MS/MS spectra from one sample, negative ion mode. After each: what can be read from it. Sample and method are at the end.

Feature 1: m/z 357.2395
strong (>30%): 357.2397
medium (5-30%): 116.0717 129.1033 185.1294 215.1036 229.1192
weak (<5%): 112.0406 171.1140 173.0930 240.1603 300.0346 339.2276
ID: Composition C18H33N2O5-; not identified further. Class: Carboxylic acids and derivatives.
Peak assignments: 357.2397 C18H33N2O5- precursor | 229.1192 C10H17N2O4- (loss of C8H16O) | 215.1036 C9H15N2O4- (loss of C9H18O) | 185.1294 C9H17N2O2- (loss of C9H16O3) | 173.0930 C7H13N2O3- (loss of C11H20O2) | 171.1140 C8H15N2O2- (loss of C10H18O3) | 129.1033 C6H13N2O- | 116.0717 C5H10NO2- | 112.0406 C5H6NO2-

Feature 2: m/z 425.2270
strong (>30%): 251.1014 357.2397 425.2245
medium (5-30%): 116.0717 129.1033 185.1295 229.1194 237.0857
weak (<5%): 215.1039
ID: Ion C19H34N2NaO7-, likely [M-H+HCOONa]- of C18H34N2O5; structure open. This ion alone may not settle the call.
Peak assignments: 425.2245 C19H34N2NaO7- precursor | 357.2397 C18H33N2O5- (loss of CHNaO2) | 251.1014 C10H16N2NaO4- (loss of C9H18O3) | 237.0857 C9H14N2NaO4- (loss of C10H20O3) | 229.1194 C10H17N2O4- (loss of C9H17NaO3) | 215.1039 C9H15N2O4- | 185.1295 C9H17N2O2- | 129.1033 C6H13N2O- | 116.0717 C5H10NO2-

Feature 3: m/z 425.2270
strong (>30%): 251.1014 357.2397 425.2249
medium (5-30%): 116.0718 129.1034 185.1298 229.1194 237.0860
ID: Ion C19H34N2NaO7-, likely [M-H+HCOONa]- of C18H34N2O5; structure open. Class: Carboxylic acids and derivatives. This ion alone may not settle the call.
Peak assignments: 425.2249 C19H34N2NaO7- precursor | 357.2397 C18H33N2O5- (loss of CHNaO2) | 251.1014 C10H16N2NaO4- (loss of C9H18O3) | 237.0860 C9H14N2NaO4- (loss of C10H20O3) | 229.1194 C10H17N2O4- (loss of C9H17NaO3) | 185.1298 C9H17N2O2- | 129.1034 C6H13N2O- | 116.0718 C5H10NO2-

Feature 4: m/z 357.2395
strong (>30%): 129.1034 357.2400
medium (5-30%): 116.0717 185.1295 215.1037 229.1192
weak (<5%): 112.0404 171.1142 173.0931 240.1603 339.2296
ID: Composition C18H33N2O5-; not identified further. Class: Carboxylic acids and derivatives.
Peak assignments: 357.2400 C18H33N2O5- precursor | 229.1192 C10H17N2O4- (loss of C8H16O) | 215.1037 C9H15N2O4- (loss of C9H18O) | 185.1295 C9H17N2O2- (loss of C9H16O3) | 173.0931 C7H13N2O3- (loss of C11H20O2) | 171.1142 C8H15N2O2- (loss of C10H18O3) | 129.1034 C6H13N2O- | 116.0717 C5H10NO2- | 112.0404 C5H6NO2-

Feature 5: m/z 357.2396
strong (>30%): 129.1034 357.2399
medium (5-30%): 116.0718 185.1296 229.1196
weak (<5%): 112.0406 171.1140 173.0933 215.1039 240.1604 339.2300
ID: Composition C18H33N2O5-; not identified further.
Peak assignments: 357.2399 C18H33N2O5- precursor | 339.2300 C18H31N2O4- (loss of H2O) | 240.1604 C13H22NO3- (loss of C5H11NO2) | 229.1196 C10H17N2O4- (loss of C8H16O) | 215.1039 C9H15N2O4- (loss of C9H18O) | 185.1296 C9H17N2O2- (loss of C9H16O3) | 173.0933 C7H13N2O3- (loss of C11H20O2) | 171.1140 C8H15N2O2- (loss of C10H18O3) | 129.1034 C6H13N2O- | 116.0718 C5H10NO2- | 112.0406 C5H6NO2-

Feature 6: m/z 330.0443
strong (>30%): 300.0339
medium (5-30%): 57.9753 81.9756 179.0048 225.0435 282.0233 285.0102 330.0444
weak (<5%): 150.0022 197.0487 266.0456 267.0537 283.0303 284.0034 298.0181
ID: Ion C16H12NO5S-, likely [M-H]- of C16H13NO5S; structure open.
Peak assignments: 330.0444 C16H12NO5S- precursor | 300.0339 C15H10NO4S- (loss of CH2O) | 298.0181 C15H8NO4S- (loss of CH4O) | 282.0233 C15H8NO3S- (loss of CH4O2) | 81.9756 C3NS- | 57.9753 CNS-

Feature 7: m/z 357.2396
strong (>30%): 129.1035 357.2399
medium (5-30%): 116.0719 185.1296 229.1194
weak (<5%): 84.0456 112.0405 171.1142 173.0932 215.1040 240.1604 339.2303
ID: Composition C18H33N2O5-; not identified further. Class: Carboxylic acids and derivatives.
Peak assignments: 357.2399 C18H33N2O5- precursor | 229.1194 C10H17N2O4- (loss of C8H16O) | 215.1040 C9H15N2O4- (loss of C9H18O) | 185.1296 C9H17N2O2- (loss of C9H16O3) | 173.0932 C7H13N2O3- (loss of C11H20O2) | 171.1142 C8H15N2O2- (loss of C10H18O3) | 129.1035 C6H13N2O- | 116.0719 C5H10NO2- | 112.0405 C5H6NO2-

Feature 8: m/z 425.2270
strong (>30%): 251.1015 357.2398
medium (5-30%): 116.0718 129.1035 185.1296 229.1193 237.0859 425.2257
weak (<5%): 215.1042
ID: Ion C19H34N2NaO7-, likely [M-H+HCOONa]- of C18H34N2O5; structure open. Class: Carboxylic acids and derivatives. This ion alone may not settle the call.
Peak assignments: 425.2257 C19H34N2NaO7- precursor | 357.2398 C18H33N2O5- (loss of CHNaO2) | 251.1015 C10H16N2NaO4- (loss of C9H18O3) | 237.0859 C9H14N2NaO4- (loss of C10H20O3) | 229.1193 C10H17N2O4- (loss of C9H17NaO3) | 215.1042 C9H15N2O4- | 185.1296 C9H17N2O2- | 129.1035 C6H13N2O- | 116.0718 C5H10NO2-

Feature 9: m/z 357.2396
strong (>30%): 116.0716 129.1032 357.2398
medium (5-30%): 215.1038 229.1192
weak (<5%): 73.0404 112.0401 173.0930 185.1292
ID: Composition C18H33N2O5-; not identified further. Class: Carboxylic acids and derivatives.
Peak assignments: 357.2398 C18H33N2O5- precursor | 229.1192 C10H17N2O4- (loss of C8H16O) | 215.1038 C9H15N2O4- (loss of C9H18O) | 185.1292 C9H17N2O2- (loss of C9H16O3) | 173.0930 C7H13N2O3- (loss of C11H20O2) | 129.1032 C6H13N2O- | 116.0716 C5H10NO2-

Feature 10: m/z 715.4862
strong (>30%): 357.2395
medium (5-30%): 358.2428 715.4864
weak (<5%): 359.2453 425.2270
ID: Composition C36H67N4O10-; not identified further. Class: Carboxylic acids and derivatives. This ion alone may not settle the call.
Peak assignments: 715.4864 C36H67N4O10- precursor | 357.2395 C18H33N2O5-

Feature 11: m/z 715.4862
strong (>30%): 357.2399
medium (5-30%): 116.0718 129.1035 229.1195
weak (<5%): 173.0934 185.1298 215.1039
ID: Composition C36H67N4O10-; not identified further. Class: Carboxylic acids and derivatives.
Peak assignments: 357.2399 C18H33N2O5- | 229.1195 C10H17N2O4- | 185.1298 C9H17N2O2- | 129.1035 C6H13N2O- | 116.0718 C5H10NO2-

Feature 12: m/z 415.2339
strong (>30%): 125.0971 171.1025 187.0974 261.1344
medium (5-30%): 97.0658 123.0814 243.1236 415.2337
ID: Composition C21H35O8-; not identified further. Class: Fatty Acyls.
Peak assignments: 415.2337 C21H35O8- precursor | 261.1344 C12H21O6- (loss of C9H14O2) | 243.1236 C12H19O5- (loss of C9H16O3) | 187.0974 C9H15O4- | 171.1025 C9H15O3- | 125.0971 C8H13O- | 123.0814 C8H11O- | 97.0658 C6H9O-
